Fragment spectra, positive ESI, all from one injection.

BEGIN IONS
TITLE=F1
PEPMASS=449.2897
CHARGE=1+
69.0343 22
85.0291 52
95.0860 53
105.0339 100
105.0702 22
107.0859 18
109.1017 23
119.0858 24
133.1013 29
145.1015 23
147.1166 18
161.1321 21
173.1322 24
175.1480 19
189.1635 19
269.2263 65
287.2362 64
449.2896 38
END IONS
Composition C26H41O6+; not identified further. Class: Prenol lipids. Energy setting: 27.5.
Fragment ions: 449.2896: precursor; 269.2263: C20H29+; 189.1635: C14H21+; 175.1480: C13H19+; 173.1322: C13H17+; 161.1321: C12H17+; 147.1166: C11H15+; 145.1015: C11H13+; 133.1013: C10H13+; 119.0858: C9H11+; 109.1017: C8H13+; 107.0859: C8H11+; 105.0702: C8H9+; 105.0339: C7H5O+; 95.0860: C7H11+; 85.0291: C4H5O2+; 69.0343: C4H5O+

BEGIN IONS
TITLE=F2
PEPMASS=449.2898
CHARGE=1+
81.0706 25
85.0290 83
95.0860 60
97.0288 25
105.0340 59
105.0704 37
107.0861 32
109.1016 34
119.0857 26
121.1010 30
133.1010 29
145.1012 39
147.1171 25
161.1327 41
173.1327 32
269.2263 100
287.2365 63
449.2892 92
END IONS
Composition C26H41O6+; not identified further. Class: Prenol lipids. Energy setting: 27.5.
Fragment ions: 449.2892: precursor; 287.2365: C20H31O+; 269.2263: C20H29+; 173.1327: C13H17+; 161.1327: C12H17+; 147.1171: C11H15+; 145.1012: C11H13+; 133.1010: C10H13+; 121.1010: C9H13+; 119.0857: C9H11+; 109.1016: C8H13+; 107.0861: C8H11+; 105.0704: C8H9+; 105.0340: C7H5O+; 97.0288: C5H5O2+; 95.0860: C7H11+; 85.0290: C4H5O2+; 81.0706: C6H9+

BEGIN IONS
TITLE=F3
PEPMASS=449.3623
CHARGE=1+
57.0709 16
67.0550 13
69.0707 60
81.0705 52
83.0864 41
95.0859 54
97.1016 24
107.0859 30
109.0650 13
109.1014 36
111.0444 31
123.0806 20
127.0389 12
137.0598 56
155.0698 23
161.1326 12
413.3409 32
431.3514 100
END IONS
Composition C28H49O4+; not identified further. Energy setting: 27.5.
Fragment ions: 431.3514: C28H47O3+; 413.3409: C28H45O2+; 161.1326: C12H17+; 155.0698: C8H11O3+; 137.0598: C8H9O2+; 127.0389: C6H7O3+; 123.0806: C8H11O+; 111.0444: C6H7O2+; 109.1014: C8H13+; 109.0650: C7H9O+; 107.0859: C8H11+; 97.1016: C7H13+; 95.0859: C7H11+; 83.0864: C6H11+; 81.0705: C6H9+; 69.0707: C5H9+; 67.0550: C5H7+; 57.0709: C4H9+

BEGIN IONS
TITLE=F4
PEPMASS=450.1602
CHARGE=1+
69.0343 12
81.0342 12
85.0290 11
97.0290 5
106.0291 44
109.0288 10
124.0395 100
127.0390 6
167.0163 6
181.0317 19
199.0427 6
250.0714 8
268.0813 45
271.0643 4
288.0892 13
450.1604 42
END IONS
C18H28NO12+; most likely C18H27NO12 as [M+H]+. No structure assigned. Class: Fatty Acyls. Energy setting: 27.5.
Fragment ions: 450.1604: precursor; 268.0813: C12H14NO6+; 127.0390: C6H7O3+; 124.0395: C6H6NO2+; 109.0288: C6H5O2+; 106.0291: C6H4NO+; 97.0290: C5H5O2+; 85.0290: C4H5O2+; 81.0342: C5H5O+; 69.0343: C4H5O+
Possible structures for C18H27NO12 [M+H]+ (probability): O=C(OCC1OC(OCC(O)C(O)C(O)C(O)CO)C(O)C(O)C1O)c1cccnc1 (in silico): 10%; O=C(OCC1OC(OC(C(O)CO)C(O)C(O)CO)C(O)C(O)C1O)c1cccnc1 (in silico): 8%; something else: 82%

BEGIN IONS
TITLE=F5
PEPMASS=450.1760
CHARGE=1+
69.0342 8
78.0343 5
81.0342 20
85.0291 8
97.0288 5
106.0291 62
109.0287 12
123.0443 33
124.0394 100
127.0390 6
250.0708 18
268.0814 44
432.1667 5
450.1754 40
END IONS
C22H28NO9+; most likely C22H27NO9 as [M+H]+. No structure assigned. Energy setting: 27.5.
Fragment ions: 450.1754: precursor; 432.1667: C22H26NO8+; 268.0814: C12H14NO6+; 250.0708: C12H12NO5+; 127.0390: C6H7O3+; 124.0394: C6H6NO2+; 123.0443: C7H7O2+; 109.0287: C6H5O2+; 106.0291: C6H4NO+; 97.0288: C5H5O2+; 85.0291: C4H5O2+; 81.0342: C5H5O+; 78.0343: C5H4N+; 69.0342: C4H5O+

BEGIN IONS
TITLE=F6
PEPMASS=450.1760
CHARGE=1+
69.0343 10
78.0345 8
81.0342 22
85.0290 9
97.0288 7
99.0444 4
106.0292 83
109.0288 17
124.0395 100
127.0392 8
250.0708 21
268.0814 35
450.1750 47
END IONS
C22H28NO9+; most likely C22H27NO9 as [M+H]+. No structure assigned. Energy setting: 27.5.
Fragment ions: 450.1750: precursor; 268.0814: C12H14NO6+; 250.0708: C12H12NO5+; 127.0392: C6H7O3+; 124.0395: C6H6NO2+; 109.0288: C6H5O2+; 106.0292: C6H4NO+; 99.0444: C5H7O2+; 97.0288: C5H5O2+; 85.0290: C4H5O2+; 81.0342: C5H5O+; 78.0345: C5H4N+; 69.0343: C4H5O+

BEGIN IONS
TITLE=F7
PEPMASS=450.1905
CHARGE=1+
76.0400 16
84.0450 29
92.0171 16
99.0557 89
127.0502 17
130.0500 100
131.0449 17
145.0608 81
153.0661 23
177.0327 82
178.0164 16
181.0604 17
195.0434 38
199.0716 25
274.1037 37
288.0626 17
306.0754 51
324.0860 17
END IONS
C18H32N3O8S+; most likely C18H31N3O8S as [M+H]+. No structure assigned. Class: Carboxylic acids and derivatives. Energy setting: 27.5.
Fragment ions: 324.0860: C10H18N3O7S+; 306.0754: C10H16N3O6S+; 274.1037: C10H16N3O6+; 199.0716: C8H11N2O4+; 181.0604: C8H9N2O3+; 153.0661: C7H9N2O2+; 145.0608: C5H9N2O3+; 131.0449: C4H7N2O3+; 130.0500: C5H8NO3+; 127.0502: C5H7N2O2+; 99.0557: C4H7N2O+; 92.0171: C2H6NOS+; 84.0450: C4H6NO+; 76.0400: C2H6NO2+

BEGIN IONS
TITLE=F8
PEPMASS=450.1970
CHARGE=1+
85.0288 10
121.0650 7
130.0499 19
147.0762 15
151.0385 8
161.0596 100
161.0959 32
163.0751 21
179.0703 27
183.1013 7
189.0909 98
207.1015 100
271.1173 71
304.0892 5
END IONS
C19H32NO11+; most likely C19H28O11 as [M+NH4]+. No structure assigned. Energy setting: 27.5.
Fragment ions: 271.1173: C13H19O6+; 207.1015: C12H15O3+; 189.0909: C12H13O2+; 183.1013: C10H15O3+; 179.0703: C10H11O3+; 163.0751: C10H11O2+; 161.0959: C11H13O+; 161.0596: C10H9O2+; 151.0385: C8H7O3+; 121.0650: C8H9O+; 85.0288: C4H5O2+

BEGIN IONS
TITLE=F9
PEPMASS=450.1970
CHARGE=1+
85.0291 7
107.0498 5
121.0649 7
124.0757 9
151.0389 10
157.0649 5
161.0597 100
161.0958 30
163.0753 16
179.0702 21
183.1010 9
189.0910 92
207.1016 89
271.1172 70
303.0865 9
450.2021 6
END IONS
C19H32NO11+; most likely C19H28O11 as [M+NH4]+. No structure assigned. Class: Organooxygen compounds. Energy setting: 27.5.
Fragment ions: 450.2021: precursor; 303.0865: C16H15O6+; 271.1172: C13H19O6+; 207.1016: C12H15O3+; 189.0910: C12H13O2+; 183.1010: C10H15O3+; 179.0702: C10H11O3+; 163.0753: C10H11O2+; 161.0958: C11H13O+; 161.0597: C10H9O2+; 157.0649: C11H9O+; 151.0389: C8H7O3+; 121.0649: C8H9O+; 107.0498: C7H7O+; 85.0291: C4H5O2+

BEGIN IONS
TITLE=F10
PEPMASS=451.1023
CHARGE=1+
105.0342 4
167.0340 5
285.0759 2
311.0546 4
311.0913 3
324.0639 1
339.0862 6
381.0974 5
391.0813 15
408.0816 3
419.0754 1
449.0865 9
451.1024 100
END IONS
Best ion formula, uncertain: C24H19O9+. Energy setting: 27.5.
Fragment ions: 451.1024: precursor; 419.0754: C23H15O8+; 391.0813: C22H15O7+; 381.0974: C21H17O7+; 339.0862: C19H15O6+; 311.0913: C18H15O5+; 311.0546: C17H11O6+; 285.0759: C16H13O5+; 167.0340: C8H7O4+; 105.0342: C7H5O+

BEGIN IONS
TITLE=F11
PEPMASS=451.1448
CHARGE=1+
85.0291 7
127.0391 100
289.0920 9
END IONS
Composition C18H27O13+; not identified further. Energy setting: 27.5.
Fragment ions: 289.0920: C12H17O8+; 127.0391: C6H7O3+; 85.0291: C4H5O2+

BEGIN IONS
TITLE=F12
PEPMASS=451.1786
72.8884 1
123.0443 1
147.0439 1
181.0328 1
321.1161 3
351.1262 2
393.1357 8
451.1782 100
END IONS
Unassigned. Energy setting: 27.5.

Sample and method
Species named by the depositors: Taxus wallichiana var. chinensis
Instrument: Q Exactive
Project: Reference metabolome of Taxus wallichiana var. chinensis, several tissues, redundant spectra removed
